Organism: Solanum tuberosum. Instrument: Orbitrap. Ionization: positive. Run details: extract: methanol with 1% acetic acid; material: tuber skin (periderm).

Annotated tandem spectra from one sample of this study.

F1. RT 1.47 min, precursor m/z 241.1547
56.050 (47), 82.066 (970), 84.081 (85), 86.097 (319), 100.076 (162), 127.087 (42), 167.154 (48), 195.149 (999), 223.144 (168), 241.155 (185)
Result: The ion is C12H21N2O3+. Likely class: Carboxylic acids and derivatives.
Fragment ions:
m/z 56.050 C3H6N+
m/z 82.066 C5H8N+
m/z 84.081 C5H10N+
m/z 86.097 C5H12N+
m/z 100.076 C5H10NO+
m/z 127.087 C6H11N2O+
m/z 167.154 C10H19N2+ (loss of C2H2O3)
m/z 195.149 C11H19N2O+ (loss of CH2O2)
m/z 223.144 C12H19N2O2+ (loss of H2O)
m/z 241.155 C12H21N2O3+ (precursor)

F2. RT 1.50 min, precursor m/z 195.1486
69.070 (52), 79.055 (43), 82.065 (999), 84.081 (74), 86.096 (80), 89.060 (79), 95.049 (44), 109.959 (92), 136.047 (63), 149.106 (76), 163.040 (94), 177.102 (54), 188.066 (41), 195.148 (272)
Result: The ion is C11H19N2O+.
Fragment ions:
m/z 69.070 C5H9+
m/z 79.055 C6H7+
m/z 82.065 C5H8N+
m/z 84.081 C5H10N+
m/z 86.096 C5H12N+
m/z 95.049 C6H7O+
m/z 195.148 C11H19N2O+ (precursor)

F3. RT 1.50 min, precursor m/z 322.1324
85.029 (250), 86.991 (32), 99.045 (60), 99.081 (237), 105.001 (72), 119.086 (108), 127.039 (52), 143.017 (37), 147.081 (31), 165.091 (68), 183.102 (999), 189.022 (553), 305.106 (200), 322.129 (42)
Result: C13H24NO6S+; most likely C13H20O6S as [M+NH4]+. No structure assigned. Likely class: Fatty Acyls.
Fragment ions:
m/z 85.029 C4H5O2+
m/z 99.045 C5H7O2+
m/z 99.081 C6H11O+
m/z 105.001 C3H5O2S+
m/z 119.086 C9H11+
m/z 127.039 C6H7O3+
m/z 165.091 C10H13O2+
m/z 183.102 C10H15O3+
m/z 189.022 C7H9O4S+
m/z 305.106 C13H21O6S+ (loss of NH3)
m/z 322.129 C13H24NO6S+ (precursor)
Possible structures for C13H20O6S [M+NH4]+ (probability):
CC1CCC(=O)CC(SCC(O)C(=O)O)CCC(=O)O1 25%
not listed 75%

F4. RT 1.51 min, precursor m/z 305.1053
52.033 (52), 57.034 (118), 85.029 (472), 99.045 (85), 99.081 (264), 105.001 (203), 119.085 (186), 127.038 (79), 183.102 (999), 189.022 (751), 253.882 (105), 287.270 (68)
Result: The ion is C13H21O6S+. Likely class: Fatty Acyls.
Fragment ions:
m/z 57.034 C3H5O+
m/z 85.029 C4H5O2+
m/z 99.045 C5H7O2+
m/z 99.081 C6H11O+
m/z 105.001 C3H5O2S+
m/z 119.085 C9H11+
m/z 127.038 C6H7O3+
m/z 183.102 C10H15O3+
m/z 189.022 C7H9O4S+

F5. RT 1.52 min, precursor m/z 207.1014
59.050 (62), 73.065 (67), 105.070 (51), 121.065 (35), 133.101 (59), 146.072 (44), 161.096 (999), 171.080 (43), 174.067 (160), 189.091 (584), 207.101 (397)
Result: C12H15O3+; most likely C12H14O3 as [M+H]+. No structure assigned.
Fragment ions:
m/z 59.050 C3H7O+
m/z 73.065 C4H9O+
m/z 105.070 C8H9+
m/z 133.101 C10H13+ (loss of C2H2O3)
m/z 161.096 C11H13O+ (loss of CH2O2)
m/z 171.080 C12H11O+ (loss of 2 H2O)
m/z 174.067 C11H10O2+•
m/z 189.091 C12H13O2+ (loss of H2O)
m/z 207.101 C12H15O3+ (precursor)
Possible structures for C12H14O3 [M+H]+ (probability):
Cc1cc(C)c2c(c1O)C(=O)OC(C)C2 15%
8-methoxy-3,5-dimethyl-3,4-dihydroisochromen-1-one, COc1ccc(C)c2c1C(=O)OC(C)C2 4%
not listed 81%

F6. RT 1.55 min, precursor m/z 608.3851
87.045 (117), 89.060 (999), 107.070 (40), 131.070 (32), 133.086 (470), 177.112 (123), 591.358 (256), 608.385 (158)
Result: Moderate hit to HO-PEG13-OH, OCCOCCOCCOCCOCCOCCOCCOCCOCCOCCOCCOCCOCCO; C26H54O14 as [M+NH4]+. The formula is firmer than the structure.
Fragment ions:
m/z 87.045 C4H7O2+
m/z 89.060 C4H9O2+
m/z 133.086 C6H13O3+
m/z 177.112 C8H17O4+
m/z 608.385 C26H58NO14+ (precursor)

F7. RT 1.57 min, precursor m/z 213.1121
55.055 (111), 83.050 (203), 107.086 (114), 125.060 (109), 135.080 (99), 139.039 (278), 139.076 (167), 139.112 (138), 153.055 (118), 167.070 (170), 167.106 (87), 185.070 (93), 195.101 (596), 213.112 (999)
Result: C11H17O4+; most likely C11H16O4 as [M+H]+. No structure assigned.
Fragment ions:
m/z 55.055 C4H7+
m/z 83.050 C5H7O+
m/z 107.086 C8H11+
m/z 125.060 C7H9O2+ (loss of C4H8O2)
m/z 135.080 C9H11O+ (loss of C2H6O3)
m/z 139.039 C7H7O3+ (loss of C4H10O)
m/z 139.076 C8H11O2+ (loss of C3H6O2)
m/z 139.112 C9H15O+ (loss of C2H2O3)
m/z 153.055 C8H9O3+ (loss of C3H8O)
m/z 167.070 C9H11O3+ (loss of C2H6O)
m/z 167.106 C10H15O2+ (loss of CH2O2)
m/z 195.101 C11H15O3+ (loss of H2O)
m/z 213.112 C11H17O4+ (precursor)

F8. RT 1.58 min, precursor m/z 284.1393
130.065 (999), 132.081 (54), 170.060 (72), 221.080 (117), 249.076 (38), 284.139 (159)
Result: cyclo(L-Trp-L-Pro), O=C1NC(Cc2c[nH]c3ccccc23)C(=O)N2CCCC12 or a close isomer (C16H17N3O2, [M+H]+). Likely class: Carboxylic acids and derivatives.
Fragment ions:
m/z 130.065 C9H8N+
m/z 132.081 C9H10N+
m/z 170.060 C11H8NO+
m/z 284.139 C16H18N3O2+ (precursor)
Possible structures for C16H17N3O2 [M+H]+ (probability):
cyclo(L-Trp-L-Pro), O=C1NC(Cc2c[nH]c3ccccc23)C(=O)N2CCCC12 96%
not listed 4%

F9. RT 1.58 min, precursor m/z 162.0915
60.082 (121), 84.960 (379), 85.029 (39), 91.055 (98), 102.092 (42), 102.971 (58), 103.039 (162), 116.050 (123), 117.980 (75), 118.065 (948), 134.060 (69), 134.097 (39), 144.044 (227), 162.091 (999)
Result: The ion is C10H12NO+.
Fragment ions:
m/z 91.055 C7H7+ (loss of C3H5NO)
m/z 116.050 C8H6N+ (loss of C2H6O)
m/z 118.065 C8H8N+ (loss of C2H4O)
m/z 134.060 C8H8NO+ (loss of C2H4)
m/z 134.097 C9H12N+ (loss of CO)
m/z 162.091 C10H12NO+ (precursor)

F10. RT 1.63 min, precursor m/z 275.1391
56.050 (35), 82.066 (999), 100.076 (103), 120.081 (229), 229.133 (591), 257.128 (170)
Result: C15H19N2O3+; most likely C15H18N2O3 as [M+H]+. No structure assigned. Likely class: Carboxylic acids and derivatives.
Fragment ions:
m/z 82.066 C5H8N+
m/z 100.076 C5H10NO+
m/z 120.081 C8H10N+

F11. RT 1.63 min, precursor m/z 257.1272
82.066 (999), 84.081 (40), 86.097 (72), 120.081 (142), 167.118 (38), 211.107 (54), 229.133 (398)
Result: The ion is C15H17N2O2+. Likely class: Carboxylic acids and derivatives.
Fragment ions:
m/z 82.066 C5H8N+
m/z 84.081 C5H10N+
m/z 86.097 C5H12N+
m/z 120.081 C8H10N+

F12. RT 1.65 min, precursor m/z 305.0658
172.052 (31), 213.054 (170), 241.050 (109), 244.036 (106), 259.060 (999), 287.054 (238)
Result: C15H13O7+; most likely C15H12O7 as [M+H]+. No structure assigned.
Fragment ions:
m/z 213.054 C13H9O3+ (loss of C2H4O4)
m/z 241.050 C14H9O4+ (loss of CH2O2 + H2O)
m/z 259.060 C14H11O5+ (loss of CH2O2)

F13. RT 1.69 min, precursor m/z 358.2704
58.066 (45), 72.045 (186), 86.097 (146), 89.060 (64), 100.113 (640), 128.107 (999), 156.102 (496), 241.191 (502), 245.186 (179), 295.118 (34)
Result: C18H36N3O4+; most likely C18H35N3O4 as [M+H]+. No structure assigned. Likely class: Carboxylic acids and derivatives.
Fragment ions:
m/z 58.066 C3H8N+
m/z 72.045 C3H6NO+
m/z 86.097 C5H12N+
m/z 100.113 C6H14N+
m/z 128.107 C7H14NO+
m/z 156.102 C8H14NO2+
m/z 241.191 C13H25N2O2+
m/z 245.186 C12H25N2O3+

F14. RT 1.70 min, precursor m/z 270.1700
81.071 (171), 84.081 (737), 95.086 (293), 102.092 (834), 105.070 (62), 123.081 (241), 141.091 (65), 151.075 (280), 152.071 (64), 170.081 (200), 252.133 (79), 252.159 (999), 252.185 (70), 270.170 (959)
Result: C14H24NO4+; most likely C14H23NO4 as [M+H]+. No structure assigned.
Fragment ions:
m/z 81.071 C6H9+
m/z 84.081 C5H10N+
m/z 95.086 C7H11+
m/z 102.092 C5H12NO+
m/z 105.070 C8H9+
m/z 123.081 C8H11O+
m/z 141.091 C8H13O2+
m/z 151.075 C9H11O2+
m/z 152.071 C8H10NO2+
m/z 170.081 C8H12NO3+
m/z 252.159 C14H22NO3+ (loss of H2O)
m/z 270.170 C14H24NO4+ (precursor)

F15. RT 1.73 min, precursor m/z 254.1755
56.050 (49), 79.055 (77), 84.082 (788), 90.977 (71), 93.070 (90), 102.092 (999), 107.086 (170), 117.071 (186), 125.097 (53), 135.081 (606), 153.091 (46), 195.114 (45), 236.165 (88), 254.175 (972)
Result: C14H24NO3+; most likely C14H23NO3 as [M+H]+. No structure assigned.
Fragment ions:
m/z 56.050 C3H6N+
m/z 79.055 C6H7+
m/z 84.082 C5H10N+
m/z 93.070 C7H9+
m/z 102.092 C5H12NO+
m/z 107.086 C8H11+
m/z 117.071 C9H9+
m/z 125.097 C8H13O+
m/z 135.081 C9H11O+
m/z 153.091 C9H13O2+
m/z 236.165 C14H22NO2+ (loss of H2O)
m/z 254.175 C14H24NO3+ (precursor)

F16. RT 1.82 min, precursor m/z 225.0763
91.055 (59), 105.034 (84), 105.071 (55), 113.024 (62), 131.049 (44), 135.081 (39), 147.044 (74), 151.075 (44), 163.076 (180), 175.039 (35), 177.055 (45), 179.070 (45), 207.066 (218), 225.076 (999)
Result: C11H13O5+; most likely C11H12O5 as [M+H]+. No structure assigned.
Fragment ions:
m/z 91.055 C7H7+
m/z 105.034 C7H5O+
m/z 105.071 C8H9+
m/z 113.024 C5H5O3+
m/z 131.049 C9H7O+ (loss of C2H6O4)
m/z 135.081 C9H11O+ (loss of C2H2O4)
m/z 147.044 C9H7O2+ (loss of C2H6O3)
m/z 151.075 C9H11O2+ (loss of C2H2O3)
m/z 163.076 C10H11O2+ (loss of CH2O3)
m/z 175.039 C10H7O3+ (loss of CH6O2)
m/z 177.055 C10H9O3+ (loss of CH4O2)
m/z 179.070 C10H11O3+ (loss of CH2O2)
m/z 207.066 C11H11O4+ (loss of H2O)
m/z 225.076 C11H13O5+ (precursor)
Possible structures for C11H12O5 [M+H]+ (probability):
Multiforisin A, CC=Cc1oc(=O)c(CO)c(OC)c1C=O 27%
Erinaceolactone F, COc1cc2c(c(O)c1CCO)COC2=O 13%
not listed 60%

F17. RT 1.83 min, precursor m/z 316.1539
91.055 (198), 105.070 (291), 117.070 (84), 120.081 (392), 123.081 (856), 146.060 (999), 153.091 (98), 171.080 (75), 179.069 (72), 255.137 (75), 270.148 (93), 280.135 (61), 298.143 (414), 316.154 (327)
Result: The ion is C18H22NO4+.
Fragment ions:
m/z 91.055 C7H7+
m/z 105.070 C8H9+
m/z 117.070 C9H9+
m/z 120.081 C8H10N+
m/z 123.081 C8H11O+
m/z 146.060 C9H8NO+
m/z 153.091 C9H13O2+
m/z 171.080 C12H11O+
m/z 280.135 C18H18NO2+ (loss of 2 H2O)
m/z 298.143 C18H20NO3+ (loss of H2O)
m/z 316.154 C18H22NO4+ (precursor)

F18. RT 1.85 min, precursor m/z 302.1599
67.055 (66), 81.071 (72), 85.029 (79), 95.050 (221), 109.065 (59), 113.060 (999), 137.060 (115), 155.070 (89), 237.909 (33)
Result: C14H24NO6+; most likely C14H20O6 as [M+NH4]+. No structure assigned.
Fragment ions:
m/z 67.055 C5H7+
m/z 81.071 C6H9+
m/z 85.029 C4H5O2+
m/z 95.050 C6H7O+
m/z 109.065 C7H9O+
m/z 113.060 C6H9O2+
m/z 137.060 C8H9O2+
m/z 155.070 C8H11O3+
Possible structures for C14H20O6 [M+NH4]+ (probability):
10-epi-colletodiol, CC1CC=CC(=O)OC(C)CC(O)C(O)C=CC(=O)O1 21%
Clonostachydiol, CC1CCC(O)C=CC(=O)OC(C)C(O)C=CC(=O)O1 5%
not listed 74%

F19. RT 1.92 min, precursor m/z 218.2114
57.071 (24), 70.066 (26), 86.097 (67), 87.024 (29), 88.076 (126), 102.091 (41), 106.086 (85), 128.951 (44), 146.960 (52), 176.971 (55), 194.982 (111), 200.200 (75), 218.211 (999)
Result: The ion is C12H28NO2+. Likely class: Fatty Acyls.
Fragment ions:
m/z 57.071 C4H9+
m/z 218.211 C12H28NO2+ (precursor)

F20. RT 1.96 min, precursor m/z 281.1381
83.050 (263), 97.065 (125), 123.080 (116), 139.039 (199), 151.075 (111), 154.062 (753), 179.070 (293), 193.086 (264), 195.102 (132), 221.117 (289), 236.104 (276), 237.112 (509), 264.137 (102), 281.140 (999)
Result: The ion is C15H21O5+.
Fragment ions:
m/z 83.050 C5H7O+
m/z 97.065 C6H9O+
m/z 123.080 C8H11O+
m/z 139.039 C7H7O3+
m/z 151.075 C9H11O2+
m/z 154.062 C8H10O3+•
m/z 179.070 C10H11O3+
m/z 193.086 C11H13O3+ (loss of C4H8O2)
m/z 195.102 C11H15O3+ (loss of C4H6O2)
m/z 221.117 C13H17O3+ (loss of C2H4O2)
m/z 236.104 C13H16O4+•
m/z 237.112 C13H17O4+ (loss of C2H4O)
m/z 264.137 C15H20O4+•
m/z 281.140 C15H21O5+ (precursor)

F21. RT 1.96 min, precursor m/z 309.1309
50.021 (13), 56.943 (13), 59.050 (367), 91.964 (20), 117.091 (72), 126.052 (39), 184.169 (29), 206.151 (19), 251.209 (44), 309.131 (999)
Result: C14H22NaO6+; most likely C14H22O6 as [M+Na]+. No structure assigned. Another ion of the same compound would help confirm this.
Fragment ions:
m/z 59.050 C3H7O+
m/z 117.091 C6H13O2+
m/z 309.131 C14H22NaO6+ (precursor)

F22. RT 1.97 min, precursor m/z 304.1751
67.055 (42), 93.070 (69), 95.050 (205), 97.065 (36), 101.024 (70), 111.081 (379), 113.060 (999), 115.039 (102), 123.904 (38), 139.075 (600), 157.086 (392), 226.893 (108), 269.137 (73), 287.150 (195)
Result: C14H26NO6+; most likely C14H22O6 as [M+NH4]+. No structure assigned.
Fragment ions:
m/z 67.055 C5H7+
m/z 93.070 C7H9+
m/z 95.050 C6H7O+
m/z 101.024 C4H5O3+
m/z 111.081 C7H11O+
m/z 113.060 C6H9O2+
m/z 115.039 C5H7O3+
m/z 139.075 C8H11O2+
m/z 157.086 C8H13O3+
m/z 287.150 C14H23O6+ (loss of NH3)
Possible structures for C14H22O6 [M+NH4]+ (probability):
9,10-dihydro-(6R,11R,12R,14R)-colletodiol, CC1CC(O)C(O)CCC(=O)OC(C)CC=CC(=O)O1 25%
1-(5-oxooxolan-2-yl)ethyl (E)-4,7-dihydroxyoct-2-enoate, CC(O)CCC(O)C=CC(=O)OC(C)C1CCC(=O)O1 18%
Acremodiol, CC1CCC(O)C=CC(=O)OC(C)C(O)CCC(=O)O1 14%
CC(O)CC=CC(=O)OC(C)CC(O)CC=CC(=O)O 5%
CC(O)CCC(O)C=CC(=O)OC(C)CC=CC(=O)O (in silico) 5%
not listed 33%

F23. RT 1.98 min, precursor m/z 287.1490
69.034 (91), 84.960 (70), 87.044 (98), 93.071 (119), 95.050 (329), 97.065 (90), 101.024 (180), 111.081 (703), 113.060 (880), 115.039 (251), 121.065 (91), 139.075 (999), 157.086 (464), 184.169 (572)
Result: C14H23O6+; most likely C14H22O6 as [M+H]+. No structure assigned.
Fragment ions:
m/z 69.034 C4H5O+
m/z 87.044 C4H7O2+
m/z 93.071 C7H9+
m/z 95.050 C6H7O+
m/z 97.065 C6H9O+
m/z 101.024 C4H5O3+
m/z 111.081 C7H11O+
m/z 113.060 C6H9O2+
m/z 115.039 C5H7O3+
m/z 121.065 C8H9O+
m/z 139.075 C8H11O2+
m/z 157.086 C8H13O3+
Possible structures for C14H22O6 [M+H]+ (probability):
Acremodiol, CC1CCC(O)C=CC(=O)OC(C)C(O)CCC(=O)O1 18%
9,10-dihydro-(6R,11R,12R,14R)-colletodiol, CC1CC(O)C(O)CCC(=O)OC(C)CC=CC(=O)O1 7%
1-(5-oxooxolan-2-yl)ethyl (E)-4,7-dihydroxyoct-2-enoate, CC(O)CCC(O)C=CC(=O)OC(C)C1CCC(=O)O1 4%
not listed 71%

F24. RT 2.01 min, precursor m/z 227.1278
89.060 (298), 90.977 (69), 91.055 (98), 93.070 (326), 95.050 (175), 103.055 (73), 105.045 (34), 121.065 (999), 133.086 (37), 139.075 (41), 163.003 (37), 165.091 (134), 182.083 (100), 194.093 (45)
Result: The ion is C12H19O4+. Likely class: Phenol ethers.
Fragment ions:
m/z 89.060 C4H9O2+
m/z 91.055 C7H7+
m/z 93.070 C7H9+
m/z 95.050 C6H7O+
m/z 103.055 C8H7+
m/z 121.065 C8H9O+
m/z 139.075 C8H11O2+ (loss of C4H8O2)
m/z 165.091 C10H13O2+ (loss of C2H6O2)

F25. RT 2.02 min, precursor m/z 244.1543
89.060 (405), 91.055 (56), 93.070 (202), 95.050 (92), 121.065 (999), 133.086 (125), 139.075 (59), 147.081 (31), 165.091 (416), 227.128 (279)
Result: The ion is C12H22NO4+. Likely class: Phenol ethers.
Fragment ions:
m/z 89.060 C4H9O2+
m/z 91.055 C7H7+
m/z 93.070 C7H9+
m/z 95.050 C6H7O+
m/z 121.065 C8H9O+
m/z 133.086 C6H13O3+
m/z 139.075 C8H11O2+
m/z 165.091 C10H13O2+ (loss of C2H9NO2)
m/z 227.128 C12H19O4+ (loss of NH3)

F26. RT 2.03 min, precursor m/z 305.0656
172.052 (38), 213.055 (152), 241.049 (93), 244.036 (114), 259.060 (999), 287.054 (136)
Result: C15H13O7+; most likely C15H12O7 as [M+H]+. No structure assigned.
Fragment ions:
m/z 213.055 C13H9O3+ (loss of C2H4O4)
m/z 244.036 C13H8O5+•
m/z 259.060 C14H11O5+ (loss of CH2O2)

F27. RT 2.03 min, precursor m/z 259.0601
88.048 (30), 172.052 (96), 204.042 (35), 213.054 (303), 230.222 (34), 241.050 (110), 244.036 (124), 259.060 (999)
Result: C14H11O5+; most likely C14H10O5 as [M+H]+. No structure assigned.
Fragment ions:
m/z 172.052 C11H8O2+•
m/z 204.042 C11H8O4+•
m/z 213.054 C13H9O3+ (loss of CH2O2)
m/z 241.050 C14H9O4+ (loss of H2O)
m/z 259.060 C14H11O5+ (precursor)

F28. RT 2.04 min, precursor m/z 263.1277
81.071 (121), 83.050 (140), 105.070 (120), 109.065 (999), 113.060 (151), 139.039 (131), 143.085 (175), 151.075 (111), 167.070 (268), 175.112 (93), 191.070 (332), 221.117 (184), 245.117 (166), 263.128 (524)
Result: The ion is C15H19O4+.
Fragment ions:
m/z 81.071 C6H9+
m/z 83.050 C5H7O+
m/z 105.070 C8H9+
m/z 109.065 C7H9O+
m/z 113.060 C6H9O2+
m/z 139.039 C7H7O3+
m/z 143.085 C11H11+
m/z 151.075 C9H11O2+
m/z 167.070 C9H11O3+ (loss of C6H8O)
m/z 175.112 C12H15O+ (loss of C3H4O3)
m/z 191.070 C11H11O3+ (loss of C4H8O)
m/z 263.128 C15H19O4+ (precursor)

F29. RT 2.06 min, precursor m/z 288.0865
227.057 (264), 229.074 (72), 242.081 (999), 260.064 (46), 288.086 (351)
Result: C15H14NO5+; most likely C15H13NO5 as [M+H]+. No structure assigned.
Fragment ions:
m/z 227.057 C13H9NO3+•
m/z 242.081 C14H12NO3+ (loss of CH2O2)
m/z 288.086 C15H14NO5+ (precursor)
Possible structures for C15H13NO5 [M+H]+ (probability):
COc1ccc(OC)c(-c2cc3[nH]c(C(=O)O)cc3o2)c1 5%
Phochrodine D, COc1cc(C(=O)O)c2c(c1O)OCc1ccc(C)nc1-2 5%
not listed 90%

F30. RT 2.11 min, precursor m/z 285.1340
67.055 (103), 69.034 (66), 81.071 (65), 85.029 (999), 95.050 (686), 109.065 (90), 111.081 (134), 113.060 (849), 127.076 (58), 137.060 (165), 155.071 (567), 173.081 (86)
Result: C14H21O6+; most likely C14H20O6 as [M+H]+. No structure assigned.
Fragment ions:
m/z 67.055 C5H7+
m/z 69.034 C4H5O+
m/z 81.071 C6H9+
m/z 85.029 C4H5O2+
m/z 95.050 C6H7O+
m/z 109.065 C7H9O+
m/z 111.081 C7H11O+
m/z 113.060 C6H9O2+
m/z 127.076 C7H11O2+
m/z 137.060 C8H9O2+
m/z 155.071 C8H11O3+
m/z 173.081 C8H13O4+
Possible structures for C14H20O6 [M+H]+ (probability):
10-epi-colletodiol, CC1CC=CC(=O)OC(C)CC(O)C(O)C=CC(=O)O1 34%
Clonostachydiol, CC1CCC(O)C=CC(=O)OC(C)C(O)C=CC(=O)O1 5%
not listed 61%
